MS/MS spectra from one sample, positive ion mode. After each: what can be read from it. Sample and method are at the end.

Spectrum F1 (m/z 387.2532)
{"data": {"69.0697": [145, "C5H9+"],"83.0853": [86, "C6H11+"],"95.0853": [108, "C7H11+"],"131.0490": [98, "C9H7O+"],"159.0802": [178, "C11H11O+"],"161.0230": [95, "C9H5O3+"],"173.0594": [222, "C11H9O2+"],"173.0960": [90, "C12H13O+"],"175.0388": [270, "C10H7O3+"],"187.0755": [108, "C12H11O2+"],"189.0547": [106, "C11H9O3+"],"201.0911": [86, "C13H13O2+"],"313.2158": [150, "C21H29O2+"],"327.2317": [244, "C22H31O2+"],"341.2472": [84, "C23H33O2+"],"351.2316": [90, "C24H31O2+"],"369.2426": [278, "C24H33O3+"],"387.2529": [999, "precursor"]}}
-> Ion formula C24H35O4+; adduct and structure open. Confidence 0.98. It comes off at 618 s.

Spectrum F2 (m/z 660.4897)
{"data": {"83.9179": 161,"84.9038": 163,"85.1011": [222, "C6H13+"],"89.0595": [999, "C4H9O2+"],"133.0859": [959, "C6H13O3+"],"177.1124": [364, "C8H17O4+"],"180.8742": 158,"283.1736": 184,"317.0844": 165,"503.3054": [519, "C22H47O12+"],"628.2924": 212,"643.4614": [627, "C32H67O12+"],"660.4887": [686, "precursor"]}}
-> C32H70NO12+; most likely C32H66O12 as [M+NH4]+. No structure assigned. Class: Organooxygen compounds. Confidence 0.96. It comes off at 619 s.
Chance of each structure for C32H66O12 [M+NH4]+: CCCCCCCCCCOCCOCCOCCOCCOCCOCCOCCOCCOCCOCCOCCO 0.44; something else 0.56

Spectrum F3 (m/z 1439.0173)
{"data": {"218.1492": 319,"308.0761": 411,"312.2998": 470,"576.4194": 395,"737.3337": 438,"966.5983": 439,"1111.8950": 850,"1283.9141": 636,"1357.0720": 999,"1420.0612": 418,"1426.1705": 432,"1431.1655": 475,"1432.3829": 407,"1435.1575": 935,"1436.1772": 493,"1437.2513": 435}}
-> Unknown. It comes off at 594 s.

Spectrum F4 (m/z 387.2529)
{"data": {"71.0855": [106, "C5H11+"],"83.0855": [116, "C6H11+"],"95.0854": [189, "C7H11+"],"128.0621": [115, "C10H8+•"],"155.0854": [124, "C12H11+"],"169.1006": [92, "C13H13+"],"187.0752": [125, "C12H11O2+"],"201.0908": [435, "C13H13O2+"],"215.1065": [350, "C14H15O2+"],"229.1223": [221, "C15H17O2+"],"243.1379": [208, "C16H19O2+"],"256.1897": 92,"299.2005": [192, "C20H27O2+"],"313.2158": [510, "C21H29O2+"],"327.2318": [999, "C22H31O2+"],"351.2323": [134, "C24H31O2+"],"369.2418": [157, "C24H33O3+"],"387.2526": [833, "precursor"]}}
-> Ion formula C24H35O4+; adduct and structure open. Confidence 0.98. It comes off at 593 s.

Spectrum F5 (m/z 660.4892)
{"data": {"85.1010": [215, "C6H13+"],"89.0596": [999, "C4H9O2+"],"92.1275": 121,"133.0858": [647, "C6H13O3+"],"177.1118": [228, "C8H17O4+"],"429.0967": 134,"470.8772": 143,"477.0254": 144,"503.3047": [261, "C22H47O12+"],"643.4628": [604, "C32H67O12+"],"660.4893": [529, "precursor"]}}
-> C32H70NO12+; most likely C32H66O12 as [M+NH4]+. No structure assigned. Class: Organooxygen compounds. Confidence 0.96. It comes off at 615 s.
Chance of each structure for C32H66O12 [M+NH4]+: CCCCCCCCCCOCCOCCOCCOCCOCCOCCOCCOCCOCCOCCOCCO 0.44; something else 0.56

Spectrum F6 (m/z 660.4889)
{"data": {"85.1012": [251, "C6H13+"],"89.0595": [999, "C4H9O2+"],"93.8873": 165,"95.9965": 196,"133.0858": [984, "C6H13O3+"],"153.9475": 185,"177.1121": [525, "C8H17O4+"],"183.0932": 191,"195.1389": 164,"503.3058": [499, "C22H47O12+"],"538.6498": 188,"577.6171": 189,"583.0550": 229,"643.4617": [685, "C32H67O12+"],"660.4883": [793, "precursor"]}}
-> C32H70NO12+; most likely C32H66O12 as [M+NH4]+. No structure assigned. Class: Organooxygen compounds. Confidence 0.94. It comes off at 592 s.
Chance of each structure for C32H66O12 [M+NH4]+: CCCCCCCCCCOCCOCCOCCOCCOCCOCCOCCOCCOCCOCCOCCO 0.44; something else 0.56

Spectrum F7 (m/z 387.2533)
{"data": {"69.0697": [114, "C5H9+"],"83.0854": [108, "C6H11+"],"131.0489": [75, "C9H7O+"],"159.0804": [183, "C11H11O+"],"161.0232": [155, "C9H5O3+"],"173.0596": [134, "C11H9O2+"],"173.0960": [73, "C12H13O+"],"175.0389": [206, "C10H7O3+"],"187.0754": [120, "C12H11O2+"],"189.0547": [157, "C11H9O3+"],"201.0908": [83, "C13H13O2+"],"299.2002": [77, "C20H27O2+"],"313.2162": [117, "C21H29O2+"],"327.2322": [117, "C22H31O2+"],"341.2486": 73,"351.2323": [70, "C24H31O2+"],"369.2430": [334, "C24H33O3+"],"387.2534": [999, "precursor"]}}
-> Ion formula C24H35O4+; adduct and structure open. Confidence 0.99. It comes off at 622 s.

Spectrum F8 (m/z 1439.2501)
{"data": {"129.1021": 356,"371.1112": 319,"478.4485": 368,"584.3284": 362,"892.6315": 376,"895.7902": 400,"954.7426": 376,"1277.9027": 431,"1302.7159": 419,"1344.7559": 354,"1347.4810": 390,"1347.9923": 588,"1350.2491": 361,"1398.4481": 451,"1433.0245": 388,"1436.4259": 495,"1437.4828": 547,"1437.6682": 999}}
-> Not annotated. It comes off at 590 s.

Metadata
Mass spectrometer: Orbitrap Fusion Lumos
Sample: method: C18 reverse phase, positive ESI, Orbitrap Fusion Lumos; run type: blank
Title: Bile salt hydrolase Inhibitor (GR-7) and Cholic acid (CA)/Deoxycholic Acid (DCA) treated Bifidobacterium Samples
Tags: Bifidobacterium, Bile Acids, GR-7
